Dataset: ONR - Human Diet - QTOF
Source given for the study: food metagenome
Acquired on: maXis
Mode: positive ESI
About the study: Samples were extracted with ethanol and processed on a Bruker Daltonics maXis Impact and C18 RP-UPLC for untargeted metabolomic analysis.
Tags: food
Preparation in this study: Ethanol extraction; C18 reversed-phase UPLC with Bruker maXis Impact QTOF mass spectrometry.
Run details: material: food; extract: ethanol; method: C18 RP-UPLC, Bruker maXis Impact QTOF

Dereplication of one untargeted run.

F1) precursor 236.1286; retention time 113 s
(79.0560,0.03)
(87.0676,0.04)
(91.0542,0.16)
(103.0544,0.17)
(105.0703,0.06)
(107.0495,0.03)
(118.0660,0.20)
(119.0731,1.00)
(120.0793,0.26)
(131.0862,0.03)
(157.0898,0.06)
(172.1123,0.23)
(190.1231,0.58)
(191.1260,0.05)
Likely formula C13H17NO3 ([M+H]+, ion C13H18NO3+). Class: Carboxylic acids and derivatives. Estimated probability 0.95.
Chance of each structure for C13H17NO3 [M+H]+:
  CC(=O)C(C)NC(Cc1ccccc1)C(=O)O (in silico) 19%
  none of these 81%
Fragment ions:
  190.1231 = C12H16NO+ (loss of CH2O2)
  172.1123 = C12H14N+ (loss of CH2O2 + H2O)
  119.0731 = C8H9N+•
  118.0660 = C8H8N+
  105.0703 = C8H9+
  103.0544 = C8H7+
  91.0542 = C7H7+

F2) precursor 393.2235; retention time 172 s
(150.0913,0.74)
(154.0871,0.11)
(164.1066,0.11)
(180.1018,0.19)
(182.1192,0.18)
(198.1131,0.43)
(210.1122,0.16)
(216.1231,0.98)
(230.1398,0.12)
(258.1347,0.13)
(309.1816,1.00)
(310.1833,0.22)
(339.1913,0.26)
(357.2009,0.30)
Likely formula C17H32N2O8 ([M+H]+, ion C17H33N2O8+). Estimated probability 0.97.
Fragment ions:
  339.1913 = C17H27N2O5+ (loss of 3 H2O)
  309.1816 = C16H25N2O4+ (loss of CH8O4)
  258.1347 = C12H20NO5+
  230.1398 = C11H20NO4+
  216.1231 = C10H18NO4+
  210.1122 = C11H16NO3+
  198.1131 = C10H16NO3+
  180.1018 = C10H14NO2+
  164.1066 = C10H14NO+
  154.0871 = C8H12NO2+
  150.0913 = C9H12NO+

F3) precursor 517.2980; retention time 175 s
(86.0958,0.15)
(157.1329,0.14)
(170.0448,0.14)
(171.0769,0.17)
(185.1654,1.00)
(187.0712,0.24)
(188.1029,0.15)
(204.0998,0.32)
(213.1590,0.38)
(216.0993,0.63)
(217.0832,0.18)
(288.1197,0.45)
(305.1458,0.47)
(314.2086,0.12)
Likely formula C22H40N6O8 ([M+H]+, ion C22H41N6O8+). Class: Carboxylic acids and derivatives. Estimated probability 0.96.
Fragment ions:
  314.2086 = C15H28N3O4+
  305.1458 = C11H21N4O6+
  288.1197 = C11H18N3O6+
  217.0832 = C9H9N6O+
  188.1029 = C7H14N3O3+
  187.0712 = C7H11N2O4+
  185.1654 = C10H21N2O+
  171.0769 = C7H11N2O3+
  170.0448 = C7H8NO4+
  157.1329 = C8H17N2O+
  86.0958 = C5H12N+

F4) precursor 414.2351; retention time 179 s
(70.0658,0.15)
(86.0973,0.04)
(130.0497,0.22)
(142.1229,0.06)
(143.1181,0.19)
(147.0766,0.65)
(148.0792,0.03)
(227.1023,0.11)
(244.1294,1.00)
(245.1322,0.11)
Likely formula C18H31N5O6 ([M+H]+, ion C18H32N5O6+). Class: Polypeptides. Estimated probability 0.98.
Chance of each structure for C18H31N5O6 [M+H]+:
  CC(C)CC(NC(=O)CN)C(=O)N1CCCC1C(=O)NC(CCC(N)=O)C(=O)O (in silico) 6%
  CCC(C)C(NC(=O)CN)C(=O)N1CCCC1C(=O)NC(CCC(N)=O)C(=O)O (in silico) 5%
  none of these 89%
Fragment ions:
  244.1294 = C10H18N3O4+
  227.1023 = C10H15N2O4+
  147.0766 = C5H11N2O3+
  143.1181 = C7H15N2O+
  142.1229 = C8H16NO+
  130.0497 = C5H8NO3+
  86.0973 = C5H12N+
  70.0658 = C4H8N+

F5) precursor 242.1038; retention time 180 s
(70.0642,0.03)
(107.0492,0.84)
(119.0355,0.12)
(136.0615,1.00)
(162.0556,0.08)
Likely formula C12H11N5O ([M+H]+, ion C12H12N5O+). Class: Imidazopyrimidines. Estimated probability 0.96.
Fragment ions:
  136.0615 = C5H6N5+
  119.0355 = C5H3N4+
  107.0492 = C7H7O+

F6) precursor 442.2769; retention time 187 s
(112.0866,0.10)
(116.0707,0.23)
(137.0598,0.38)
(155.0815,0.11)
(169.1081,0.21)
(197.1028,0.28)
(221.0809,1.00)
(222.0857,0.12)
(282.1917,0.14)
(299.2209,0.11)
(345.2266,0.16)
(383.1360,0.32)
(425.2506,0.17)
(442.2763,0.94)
Likely formula C19H35N7O5 ([M+H]+, ion C19H36N7O5+). Estimated probability 0.97.
Chance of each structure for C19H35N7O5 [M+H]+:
  CCC(C)C(NC(=O)CNC(=O)C(N)CCCNC(=N)N)C(=O)N1CCCC1C(=O)O (in silico) 7%
  CC(C)CC(NC(=O)CNC(=O)C(N)CCCNC(=N)N)C(=O)N1CCCC1C(=O)O (in silico) 3%
  none of these 90%
Fragment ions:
  442.2763 = C19H36N7O5+ (precursor)
  425.2506 = C19H33N6O5+ (loss of NH3)
  221.0809 = C12H13O4+
  197.1028 = C8H13N4O2+
  169.1081 = C7H13N4O+
  155.0815 = C7H11N2O2+
  137.0598 = C8H9O2+
  116.0707 = C5H10NO2+
  112.0866 = C5H10N3+

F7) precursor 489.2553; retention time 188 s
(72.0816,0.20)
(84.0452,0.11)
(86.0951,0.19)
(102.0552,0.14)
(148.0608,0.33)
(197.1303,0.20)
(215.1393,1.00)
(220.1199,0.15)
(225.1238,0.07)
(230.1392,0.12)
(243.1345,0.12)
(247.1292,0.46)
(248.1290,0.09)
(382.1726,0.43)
Likely formula C21H36N4O9 ([M+H]+, ion C21H37N4O9+). Class: Polypeptides. Estimated probability 0.90.
Fragment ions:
  382.1726 = C18H26N2O7+•
  248.1290 = C14H18NO3+
  247.1292 = C10H19N2O5+
  243.1345 = C11H19N2O4+
  230.1392 = C11H20NO4+
  225.1238 = C11H17N2O3+
  215.1393 = C10H19N2O3+
  148.0608 = C5H10NO4+
  102.0552 = C4H8NO2+
  84.0452 = C4H6NO+
  72.0816 = C4H10N+

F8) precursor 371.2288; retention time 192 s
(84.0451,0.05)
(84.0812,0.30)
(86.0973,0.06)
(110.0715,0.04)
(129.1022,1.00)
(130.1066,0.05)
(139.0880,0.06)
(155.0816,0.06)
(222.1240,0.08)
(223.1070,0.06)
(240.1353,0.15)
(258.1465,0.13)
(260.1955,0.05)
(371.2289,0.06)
The ion is C17H31N4O5+. Estimated probability 1.00.
Chance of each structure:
  Glu-Lys-Leu, CC(C)CC(NC(=O)C(CCCCN)NC(=O)C(N)CCC(=O)O)C(=O)O as [M+H-H2O]+ 6%
  CC(C)CC(NC(=O)C(CCCCN)NC(=O)C1CCC(=O)N1)C(=O)O as [M+H]+ (in silico) 4%
  Glu-Lys-Ile, CCC(C)C(NC(=O)C(CCCCN)NC(=O)C(N)CCC(=O)O)C(=O)O as [M+H-H2O]+ 4%
  none of these 86%
Fragment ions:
  371.2289 = C17H31N4O5+ (precursor)
  240.1353 = C11H18N3O3+
  222.1240 = C11H16N3O2+
  155.0816 = C7H11N2O2+
  129.1022 = C6H13N2O+
  110.0715 = C5H8N3+
  86.0973 = C5H12N+
  84.0812 = C5H10N+
  84.0451 = C4H6NO+

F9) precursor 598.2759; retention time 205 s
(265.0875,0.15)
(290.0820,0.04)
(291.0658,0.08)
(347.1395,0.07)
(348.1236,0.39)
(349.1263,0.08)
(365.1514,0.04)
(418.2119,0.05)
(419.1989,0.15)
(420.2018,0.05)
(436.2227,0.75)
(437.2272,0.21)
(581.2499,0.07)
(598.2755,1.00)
Likely formula C31H39N3O9 ([M+H]+, ion C31H40N3O9+). Class: Organooxygen compounds. Estimated probability 0.97.
Chance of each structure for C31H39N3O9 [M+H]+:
  O=C1C=Cc2ccc(OC3OC(CO)C(O)C(O)C3O)c(c2)Oc2ccc(cc2)C=CC(=O)NCCCNCCCCN1 46%
  O=C1C=Cc2ccc(cc2)Oc2cc(ccc2OC2OC(CO)C(O)C(O)C2O)C=CC(=O)NCCCNCCCCN1 (in silico) 6%
  none of these 48%
Fragment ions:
  598.2755 = C31H40N3O9+ (precursor)
  581.2499 = C31H37N2O9+ (loss of NH3)
  436.2227 = C25H30N3O4+
  419.1989 = C28H25N3O+•
  418.2119 = C25H28N3O3+
  348.1236 = C21H18NO4+
  347.1395 = C21H19N2O3+
  291.0658 = C18H11O4+
  290.0820 = C18H12NO3+

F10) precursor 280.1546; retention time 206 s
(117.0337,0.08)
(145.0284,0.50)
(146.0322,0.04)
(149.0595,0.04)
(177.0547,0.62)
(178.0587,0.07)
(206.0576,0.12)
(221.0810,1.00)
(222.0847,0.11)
The ion is C15H22NO4+. Estimated probability 1.00.
Fragment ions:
  221.0810 = C12H13O4+ (loss of C3H9N)
  206.0576 = C11H10O4+•
  177.0547 = C10H9O3+
  149.0595 = C9H9O2+
  145.0284 = C9H5O2+
  117.0337 = C8H5O+

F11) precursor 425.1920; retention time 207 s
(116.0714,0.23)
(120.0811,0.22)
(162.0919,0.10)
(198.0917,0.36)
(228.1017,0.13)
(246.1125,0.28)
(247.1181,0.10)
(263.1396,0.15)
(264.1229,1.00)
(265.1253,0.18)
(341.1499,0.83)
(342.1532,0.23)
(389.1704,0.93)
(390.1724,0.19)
Likely formula C20H28N2O8 ([M+H]+, ion C20H29N2O8+). Class: Carboxylic acids and derivatives. Estimated probability 0.99.
Chance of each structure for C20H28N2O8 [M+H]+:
  O=C(CNC(Cc1ccccc1)C(=O)N1CCCC1C(=O)O)C(O)C(O)C(O)CO (in silico) 19%
  O=C(O)C1CCCN1C(=O)C(Cc1ccccc1)NCC1(O)OC(CO)C(O)C1O (in silico) 4%
  none of these 77%
Fragment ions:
  389.1704 = C20H25N2O6+ (loss of 2 H2O)
  341.1499 = C19H21N2O4+ (loss of CH8O4)
  264.1229 = C14H18NO4+
  263.1396 = C14H19N2O3+
  246.1125 = C14H16NO3+
  228.1017 = C14H14NO2+
  198.0917 = C13H12NO+
  162.0919 = C10H12NO+
  120.0811 = C8H10N+
  116.0714 = C5H10NO2+

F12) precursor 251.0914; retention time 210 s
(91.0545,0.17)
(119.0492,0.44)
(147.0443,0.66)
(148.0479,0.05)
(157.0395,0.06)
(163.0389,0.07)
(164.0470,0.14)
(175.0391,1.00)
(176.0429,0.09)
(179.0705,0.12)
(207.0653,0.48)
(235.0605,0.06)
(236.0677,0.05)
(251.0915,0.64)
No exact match. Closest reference: Sinapic acid, COc1cc(C=CC(=O)O)cc(OC)c1O ([M+H]+ 225.0757), shifted by +26.0157 (+C2H2). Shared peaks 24, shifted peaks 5. That gives C13H14O5 ([M+H]+). Most simply C2H2 more (two carbons and a double bond), position undetermined. Treat the relationship as a lead only.
Fragment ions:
  251.0915 = C13H15O5+ (precursor)
  207.0653 = C11H11O4+ (loss of C2H4O)
  179.0705 = C10H11O3+ (loss of C3H4O2)
  175.0391 = C10H7O3+ (loss of C3H8O2)
  164.0470 = C9H8O3+•
  147.0443 = C9H7O2+
  119.0492 = C8H7O+

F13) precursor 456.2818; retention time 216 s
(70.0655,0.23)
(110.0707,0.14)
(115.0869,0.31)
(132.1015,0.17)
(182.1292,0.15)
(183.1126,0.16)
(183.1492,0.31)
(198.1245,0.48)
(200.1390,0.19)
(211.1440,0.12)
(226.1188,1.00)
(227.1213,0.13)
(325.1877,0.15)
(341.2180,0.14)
Likely formula C21H37N5O6 ([M+H]+, ion C21H38N5O6+). Estimated probability 0.97.
Chance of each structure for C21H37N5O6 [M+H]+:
  CC(C)CC(NC(=O)C(NC(=O)C(CCC(N)=O)NC(=O)C1CCCN1)C(C)C)C(=O)O (in silico) 8%
  CCC(C)C(NC(=O)C(NC(=O)C(CCC(N)=O)NC(=O)C1CCCN1)C(C)C)C(=O)O (in silico) 7%
  none of these 85%
Fragment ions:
  341.2180 = C16H29N4O4+
  325.1877 = C15H25N4O4+
  226.1188 = C10H16N3O3+
  211.1440 = C11H19N2O2+
  200.1390 = C9H18N3O2+
  198.1245 = C9H16N3O2+
  183.1492 = C10H19N2O+
  183.1126 = C9H15N2O2+
  182.1292 = C9H16N3O+
  132.1015 = C6H14NO2+
  115.0869 = C5H11N2O+
  110.0707 = C5H8N3+
  70.0655 = C4H8N+

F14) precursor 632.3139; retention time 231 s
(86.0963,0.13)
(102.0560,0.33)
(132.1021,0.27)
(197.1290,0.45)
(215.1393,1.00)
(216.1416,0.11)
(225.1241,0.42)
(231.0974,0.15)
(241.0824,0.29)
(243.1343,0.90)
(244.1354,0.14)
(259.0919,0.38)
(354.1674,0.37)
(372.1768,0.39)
Likely formula C27H45N5O12 ([M+H]+, ion C27H46N5O12+). Estimated probability 0.99.
Fragment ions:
  372.1768 = C16H26N3O7+
  354.1674 = C16H24N3O6+
  259.0919 = C10H15N2O6+
  243.1343 = C11H19N2O4+
  241.0824 = C10H13N2O5+
  231.0974 = C9H15N2O5+
  225.1241 = C11H17N2O3+
  215.1393 = C10H19N2O3+
  197.1290 = C10H17N2O2+
  132.1021 = C6H14NO2+
  102.0560 = C4H8NO2+
  86.0963 = C5H12N+

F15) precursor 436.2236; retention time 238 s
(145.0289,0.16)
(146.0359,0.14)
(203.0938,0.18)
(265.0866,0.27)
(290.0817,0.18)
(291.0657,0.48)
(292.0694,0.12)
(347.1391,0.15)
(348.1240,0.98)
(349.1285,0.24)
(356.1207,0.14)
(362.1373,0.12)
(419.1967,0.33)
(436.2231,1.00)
Likely formula C25H29N3O4 ([M+H]+, ion C25H30N3O4+). Estimated probability 0.97.
Chance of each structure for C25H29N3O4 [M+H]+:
  Cadabicine, O=C1C=Cc2ccc(O)c(c2)Oc2ccc(cc2)C=CC(=O)NCCCNCCCCN1 28%
  O=C1C=Cc2ccc(cc2)Oc2cc(ccc2O)C=CC(=O)NCCCNCCCCN1 (in silico) 8%
  none of these 64%
Fragment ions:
  436.2231 = C25H30N3O4+ (precursor)
  419.1967 = C25H27N2O4+ (loss of NH3)
  348.1240 = C21H18NO4+ (loss of C4H12N2)
  347.1391 = C21H19N2O3+ (loss of C4H11NO)
  291.0657 = C18H11O4+
  290.0817 = C18H12NO3+
  265.0866 = C17H13O3+
  203.0938 = C12H13NO2+•
  146.0359 = C7H4N3O+
  145.0289 = C9H5O2+

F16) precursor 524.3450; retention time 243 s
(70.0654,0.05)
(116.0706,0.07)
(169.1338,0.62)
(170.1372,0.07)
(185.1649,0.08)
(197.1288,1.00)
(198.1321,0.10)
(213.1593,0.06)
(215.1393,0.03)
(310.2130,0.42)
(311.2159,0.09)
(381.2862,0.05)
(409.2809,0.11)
Likely formula C26H45N5O6 ([M+H]+, ion C26H46N5O6+). Class: Polypeptides. Estimated probability 0.97.
Chance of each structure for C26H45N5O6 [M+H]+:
  CC(C)CC(NC(=O)C(N)C(C)C)C(=O)N1CCCC1C(=O)NC(C(=O)N1CCCC1C(=O)O)C(C)C 45%
  CCC(C)C(NC(=O)C(N)C(C)C)C(=O)N1CCCC1C(=O)NC(C(=O)N1CCCC1C(=O)O)C(C)C (in silico) 5%
  none of these 50%
Fragment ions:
  409.2809 = C21H37N4O4+
  381.2862 = C20H37N4O3+
  310.2130 = C16H28N3O3+
  213.1593 = C11H21N2O2+
  197.1288 = C10H17N2O2+
  185.1649 = C10H21N2O+
  169.1338 = C9H17N2O+
  116.0706 = C5H10NO2+
  70.0654 = C4H8N+

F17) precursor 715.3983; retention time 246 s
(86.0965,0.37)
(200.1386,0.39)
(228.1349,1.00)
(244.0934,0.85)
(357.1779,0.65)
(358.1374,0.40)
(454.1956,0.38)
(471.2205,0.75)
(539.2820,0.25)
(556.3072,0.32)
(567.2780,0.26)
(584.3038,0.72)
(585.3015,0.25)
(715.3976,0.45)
Likely formula C31H54N8O11 ([M+H]+, ion C31H55N8O11+). Estimated probability 0.99.
Fragment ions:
  715.3976 = C31H55N8O11+ (precursor)
  584.3038 = C25H42N7O9+
  567.2780 = C25H39N6O9+
  539.2820 = C24H39N6O8+
  471.2205 = C19H31N6O8+
  454.1956 = C21H30N2O9+•
  244.0934 = C9H14N3O5+
  228.1349 = C10H18N3O3+
  86.0965 = C5H12N+

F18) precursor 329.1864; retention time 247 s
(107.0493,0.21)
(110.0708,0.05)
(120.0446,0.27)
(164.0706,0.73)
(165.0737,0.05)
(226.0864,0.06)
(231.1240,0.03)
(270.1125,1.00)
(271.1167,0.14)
Likely formula C19H25N2O3 ([M]+, ion C19H25N2O3+). Class: Benzene and substituted derivatives. Estimated probability 0.87.
Chance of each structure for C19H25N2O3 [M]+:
  C[N+](C)(C)CCOC(=O)c1ccc(NCc2ccccc2O)cc1 (in silico) 21%
  none of these 79%
Fragment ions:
  270.1125 = C16H16NO3+ (loss of C3H9N)
  226.0864 = C14H12NO2+
  164.0706 = C9H10NO2+
  120.0446 = C7H6NO+
  107.0493 = C7H7O+

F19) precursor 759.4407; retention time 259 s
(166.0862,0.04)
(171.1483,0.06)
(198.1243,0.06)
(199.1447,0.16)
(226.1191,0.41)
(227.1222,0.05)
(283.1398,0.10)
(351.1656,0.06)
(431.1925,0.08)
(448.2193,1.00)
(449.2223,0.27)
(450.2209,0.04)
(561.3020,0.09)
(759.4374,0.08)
Likely formula C37H58N8O9 ([M+H]+, ion C37H59N8O9+). Estimated probability 0.92.
Fragment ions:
  759.4374 = C37H59N8O9+ (precursor)
  561.3020 = C27H41N6O7+
  448.2193 = C21H30N5O6+
  431.1925 = C21H27N4O6+
  226.1191 = C10H16N3O3+
  199.1447 = C10H19N2O2+
  198.1243 = C9H16N3O2+

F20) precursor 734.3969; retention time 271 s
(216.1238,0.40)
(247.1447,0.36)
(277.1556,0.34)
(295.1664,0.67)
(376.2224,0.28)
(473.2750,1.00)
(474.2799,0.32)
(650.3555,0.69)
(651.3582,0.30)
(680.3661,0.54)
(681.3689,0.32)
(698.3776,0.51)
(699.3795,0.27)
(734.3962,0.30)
Ion C35H51F3N9O5+; neutral C35H50F3N9O5, RDBE 14; structure open.
Fragment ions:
  734.3962 = C35H51F3N9O5+ (precursor)
  699.3795 = C35H49F2N8O5+ (loss of H2FN)
  698.3776 = C35H47F3N9O3+ (loss of 2 H2O)
  680.3661 = C35H45F3N9O2+ (loss of 3 H2O)

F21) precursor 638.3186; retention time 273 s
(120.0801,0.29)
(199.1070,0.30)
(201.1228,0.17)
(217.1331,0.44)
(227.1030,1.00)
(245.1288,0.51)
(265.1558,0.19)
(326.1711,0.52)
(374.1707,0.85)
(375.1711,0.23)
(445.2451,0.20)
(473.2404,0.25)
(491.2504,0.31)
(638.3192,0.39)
Likely formula C33H43N5O8 ([M+H]+, ion C33H44N5O8+). Estimated probability 0.98.
Chance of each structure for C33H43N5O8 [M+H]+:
  CC(C)C(NC(=O)C(CCC(=O)O)NC(=O)C1CCCN1C(=O)C(N)Cc1ccccc1)C(=O)NC(Cc1ccccc1)C(=O)O (in silico) 22%
  none of these 78%
Fragment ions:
  638.3192 = C33H44N5O8+ (precursor)
  491.2504 = C24H35N4O7+
  473.2404 = C24H33N4O6+
  445.2451 = C23H33N4O5+
  374.1707 = C19H24N3O5+
  326.1711 = C15H24N3O5+
  265.1558 = C14H21N2O3+
  245.1288 = C14H17N2O2+
  227.1030 = C10H15N2O4+
  217.1331 = C13H17N2O+
  201.1228 = C9H17N2O3+
  120.0801 = C8H10N+

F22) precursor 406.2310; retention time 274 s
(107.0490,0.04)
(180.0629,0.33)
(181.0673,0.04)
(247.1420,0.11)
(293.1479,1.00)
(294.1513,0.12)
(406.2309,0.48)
Likely formula C19H33N3O5 ([M+Na]+, ion C19H33N3NaO5+). Estimated probability 0.97.
Fragment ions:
  406.2309 = C19H33N3NaO5+ (precursor)
  293.1479 = C13H22N2NaO4+
  247.1420 = C12H20N2NaO2+
  180.0629 = C7H11NNaO3+
  107.0490 = C7H7O+

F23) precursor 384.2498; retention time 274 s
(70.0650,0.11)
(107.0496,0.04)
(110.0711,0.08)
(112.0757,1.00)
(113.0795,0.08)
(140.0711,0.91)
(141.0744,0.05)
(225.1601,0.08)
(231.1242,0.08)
Likely formula C19H33N3O5 ([M+H]+, ion C19H34N3O5+). Estimated probability 0.93.
Fragment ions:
  225.1601 = C12H21N2O2+
  140.0711 = C7H10NO2+
  112.0757 = C6H10NO+
  110.0711 = C5H8N3+
  70.0650 = C4H8N+

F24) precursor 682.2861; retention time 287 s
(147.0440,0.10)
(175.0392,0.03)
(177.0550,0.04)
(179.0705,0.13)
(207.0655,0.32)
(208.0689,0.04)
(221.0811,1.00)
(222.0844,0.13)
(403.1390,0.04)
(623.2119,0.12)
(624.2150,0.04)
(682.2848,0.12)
Unassigned.

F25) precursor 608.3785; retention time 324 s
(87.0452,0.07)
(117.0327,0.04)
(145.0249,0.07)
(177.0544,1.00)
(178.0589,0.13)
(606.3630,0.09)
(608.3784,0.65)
Unknown.

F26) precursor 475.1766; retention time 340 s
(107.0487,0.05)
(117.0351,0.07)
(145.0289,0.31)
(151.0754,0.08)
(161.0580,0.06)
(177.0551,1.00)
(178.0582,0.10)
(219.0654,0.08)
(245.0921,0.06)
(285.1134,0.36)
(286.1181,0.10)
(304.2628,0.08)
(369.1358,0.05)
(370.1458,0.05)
Likely formula C28H26O7 ([M+H]+, ion C28H27O7+). Class: Diarylheptanoids. Estimated probability 0.96.
Chance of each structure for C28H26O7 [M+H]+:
  COc1cc(C=CC(=O)C(Cc2ccc(O)cc2)C(=O)C=Cc2ccc(O)c(OC)c2)ccc1O 48%
  COc1cc(C=CC(=O)CC(=O)C=Cc2ccc(O)c(OCCc3ccccc3O)c2)ccc1O 4%
  COc1cc(C=CC(=O)CC(=O)C=Cc2ccc(OCc3ccc(O)cc3)c(OC)c2)ccc1O (in silico) 3%
  none of these 45%
Fragment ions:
  285.1134 = C17H17O4+
  219.0654 = C12H11O4+
  177.0551 = C10H9O3+
  151.0754 = C9H11O2+
  145.0289 = C9H5O2+
  107.0487 = C7H7O+

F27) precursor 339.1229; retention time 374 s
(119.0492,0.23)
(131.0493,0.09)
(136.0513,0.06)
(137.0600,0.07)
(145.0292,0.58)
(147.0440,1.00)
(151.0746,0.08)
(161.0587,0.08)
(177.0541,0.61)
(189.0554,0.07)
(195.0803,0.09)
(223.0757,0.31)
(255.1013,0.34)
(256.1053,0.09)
Neutral formula C20H18O5 ([M+H]+); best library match Demethoxycurcumin, SMILES COc1cc(C=CC(=O)CC(=O)C=Cc2ccc(O)cc2)ccc1O. (Phenylpropanoids and polyketides / Diarylheptanoids).
Fragment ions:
  255.1013 = C16H15O3+ (loss of C4H4O2)
  223.0757 = C15H11O2+
  195.0803 = C14H11O+
  189.0554 = C11H9O3+
  177.0541 = C10H9O3+ feruloyl acylium
  151.0746 = C9H11O2+
  147.0440 = C9H7O2+ coumaroyl acylium
  145.0292 = C9H5O2+
  137.0600 = C8H9O2+
  131.0493 = C9H7O+
  119.0492 = C8H7O+ (piece *C=Cc1ccc(O)cc1)

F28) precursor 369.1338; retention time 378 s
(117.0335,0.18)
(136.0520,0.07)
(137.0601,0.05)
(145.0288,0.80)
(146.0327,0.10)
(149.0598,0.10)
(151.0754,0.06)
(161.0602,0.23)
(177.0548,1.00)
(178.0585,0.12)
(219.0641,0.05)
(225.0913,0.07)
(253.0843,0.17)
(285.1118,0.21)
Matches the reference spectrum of curcumin. Formula C21H20O6, ion [M+H]+, structure c1cc(C=CC(=O)CC(=O)C=Cc2ccc(O)c(OC)c2)cc(OC)c1O. The spectrum does not separate it from COc1cc(C=CC(=O)C=C(O)C=Cc2ccc(O)c(OC)c2)ccc1O.
Fragment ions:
  285.1118 = C17H17O4+ (loss of C4H4O2)
  225.0913 = C15H13O2+
  177.0548 = C10H9O3+
  161.0602 = C10H9O2+
  151.0754 = C9H11O2+
  149.0598 = C9H9O2+
  145.0288 = C9H5O2+
  137.0601 = C8H9O2+
  117.0335 = C8H5O+

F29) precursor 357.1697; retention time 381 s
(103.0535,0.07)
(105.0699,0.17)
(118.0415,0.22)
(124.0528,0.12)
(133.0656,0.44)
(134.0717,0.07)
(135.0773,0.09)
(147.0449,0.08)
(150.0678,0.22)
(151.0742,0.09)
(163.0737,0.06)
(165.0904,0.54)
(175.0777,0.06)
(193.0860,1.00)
Level 2: 4-[2-(2,6-dimethoxy-4-prop-2-enylphenoxy)-1-hydroxypropyl]-2-methoxyphenol | C21H26O6 | [M+H-H2O]+ | C=CCc1cc(OC)c(OC(C)C(O)c2ccc(O)c(OC)c2)c(OC)c1 No standard was run, so an isomer is possible.
Fragment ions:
  193.0860 = C11H13O3+ (piece *Oc1c(OC)cc(CC=C)cc1OC)
  165.0904 = C10H13O2+
  150.0678 = C9H10O2+•
  147.0449 = C9H7O2+
  133.0656 = C9H9O+
  124.0528 = C7H8O2+•
  118.0415 = C8H6O+•
  105.0699 = C8H9+

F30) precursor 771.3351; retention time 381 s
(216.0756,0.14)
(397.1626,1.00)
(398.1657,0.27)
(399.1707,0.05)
The ion is C42H52NaO12+. Estimated probability 0.94.
Fragment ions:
  397.1626 = C21H26NaO6+
  216.0756 = C11H13NaO3+•

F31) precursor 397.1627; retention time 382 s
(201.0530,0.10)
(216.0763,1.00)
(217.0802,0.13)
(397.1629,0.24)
[M+Na]+, C21H26O6, C=CCc1cc(OC)c(OC(C)C(O)c2ccc(O)c(OC)c2)c(OC)c1, 4-[2-(2,6-dimethoxy-4-prop-2-enylphenoxy)-1-hydroxypropyl]-2-methoxyphenol [level 2]. Class: Lignans, neolignans and related compounds. Possibly an in-source product of F30.
Fragment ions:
  397.1629 = C21H26NaO6+ (precursor)
  216.0763 = C11H13NaO3+•
  201.0530 = C10H10NaO3+

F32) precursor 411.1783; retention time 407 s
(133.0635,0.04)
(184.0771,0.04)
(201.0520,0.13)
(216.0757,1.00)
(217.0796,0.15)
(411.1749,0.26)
Likely formula C22H28O6 ([M+Na]+, ion C22H28NaO6+). Estimated probability 0.97.
Chance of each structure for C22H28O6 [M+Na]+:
  C=CCc1cc(OC)c(OC(C)C(O)c2ccc(OC)c(OC)c2)c(OC)c1 30%
  C=CCc1cc(OC)c(OC(C)C(OC)c2ccc(O)c(OC)c2)c(OC)c1 19%
  none of these 51%
Fragment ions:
  411.1749 = C22H28NaO6+ (precursor)
  216.0757 = C11H13NaO3+•
  201.0520 = C10H10NaO3+
  133.0635 = C7H10NaO+

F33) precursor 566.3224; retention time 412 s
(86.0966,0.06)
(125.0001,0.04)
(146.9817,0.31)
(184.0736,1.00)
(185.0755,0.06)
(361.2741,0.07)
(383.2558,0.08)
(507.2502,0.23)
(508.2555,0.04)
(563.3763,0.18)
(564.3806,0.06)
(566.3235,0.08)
The ion is C28H50NNaO7P+. Class: Glycerophospholipids. Estimated probability 1.00.
Fragment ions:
  566.3235 = C28H50NNaO7P+ (precursor)
  507.2502 = C25H41NaO7P+ (loss of C3H9N)
  361.2741 = C23H37O3+
  146.9817 = C2H5NaO4P+
  86.0966 = C5H12N+
